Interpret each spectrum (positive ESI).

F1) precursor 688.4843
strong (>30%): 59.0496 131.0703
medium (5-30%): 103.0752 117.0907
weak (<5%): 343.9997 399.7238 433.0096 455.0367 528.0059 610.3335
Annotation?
C33H70NO13+; most likely C33H66O13 as [M+NH4]+. No structure assigned. Class: Organooxygen compounds. (p = 0.95). tR 5.6 min.
Possible structures for C33H66O13 [M+NH4]+ (probability): 0.10 CC(O)COC(C)COC(C)COC(C)COC(C)COC(C)COC(C)COC(C)COC(C)COC(C)COC(C)C(=O)O (in silico); 0.08 CC(O)COC(C)COC(C)COC(C)COC(C)COC(C)COC(C)COC(C)COC(C)COC(C)COCCC(=O)O; 0.82 something else
Peak formulas, by exact mass: m/z 59.0496 C3H7O+; m/z 103.0752 C5H11O2+; m/z 117.0907 C6H13O2+; m/z 131.0703 C6H11O3+

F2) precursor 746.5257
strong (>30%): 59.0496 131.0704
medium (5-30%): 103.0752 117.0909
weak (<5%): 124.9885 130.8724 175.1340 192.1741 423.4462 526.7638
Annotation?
C36H76NO14+; most likely C36H72O14 as [M+NH4]+. No structure assigned. Class: Organooxygen compounds. (p = 0.94). tR 5.8 min.
Possible structures for C36H72O14 [M+NH4]+ (probability): 0.16 CC(O)COC(C)COC(C)COC(C)COC(C)COC(C)COC(C)COC(C)COC(C)COC(C)COC(C)COCCC(=O)O; 0.84 something else
Peak formulas, by exact mass: m/z 59.0496 C3H7O+; m/z 103.0752 C5H11O2+; m/z 117.0909 C6H13O2+; m/z 131.0704 C6H11O3+

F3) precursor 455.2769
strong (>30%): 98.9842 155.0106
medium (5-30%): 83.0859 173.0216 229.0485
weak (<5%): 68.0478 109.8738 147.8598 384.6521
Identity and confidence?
C21H44O8P+; most likely C21H43O8P as [M+H]+. No structure assigned. Class: Glycerophospholipids. (p = 0.95). tR 6.2 min.
Peak formulas, by exact mass: m/z 83.0859 C6H11+; m/z 98.9842 H4O4P+; m/z 155.0106 C3H8O5P+; m/z 173.0216 C3H10O6P+

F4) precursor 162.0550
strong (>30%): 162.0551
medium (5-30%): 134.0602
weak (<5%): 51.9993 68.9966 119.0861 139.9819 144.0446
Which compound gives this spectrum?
C9H8NO2+; most likely C9H7NO2 as [M+H]+. No structure assigned. (p = 0.96). tR 6.2 min.
Possible structures for C9H7NO2 [M+H]+ (probability): 0.16 1,5-dihydroquinoline-2,3-dione, O=C1C=C2CC=CC=C2NC1=O; 0.12 1,6-dihydroquinoline-4,7-dione, O=C1C=c2[nH]ccc(=O)c2=CC1; 0.11 Quinoline-4,8-diol, Oc1ccnc2c(O)cccc12; 0.61 something else
Peak formulas, by exact mass: m/z 68.9966 C3HO2+ (loss of C6H7N); m/z 134.0602 C8H8NO+ (loss of CO); m/z 144.0446 C9H6NO+ (loss of H2O); m/z 162.0551 C9H8NO2+ precursor

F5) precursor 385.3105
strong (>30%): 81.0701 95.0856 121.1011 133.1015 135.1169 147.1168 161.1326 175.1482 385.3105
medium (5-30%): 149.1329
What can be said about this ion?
The ion is C26H41O2+. Class: Steroids and steroid derivatives. (p = 1.00). tR 6.4 min.
Peak formulas, by exact mass: m/z 81.0701 C6H9+; m/z 95.0856 C7H11+; m/z 121.1011 C9H13+; m/z 133.1015 C10H13+; m/z 135.1169 C10H15+; m/z 147.1168 C11H15+; m/z 149.1329 C11H17+; m/z 161.1326 C12H17+; m/z 175.1482 C13H19+; m/z 385.3105 C26H41O2+ precursor

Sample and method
Organism: Rattus norvegicus
Mass spectrometer: Q Exactive
Study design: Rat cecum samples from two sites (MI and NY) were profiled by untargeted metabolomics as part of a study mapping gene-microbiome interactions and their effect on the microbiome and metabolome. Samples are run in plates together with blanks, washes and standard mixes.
Run details: extract: 50% MeOH; setting: site NY; method: C18 reverse phase, positive mode, Q Exactive; material: cecum
Title: CMI - SEED - Cecum Metabolomics
Keywords: rat, cecum, SEED, CMI
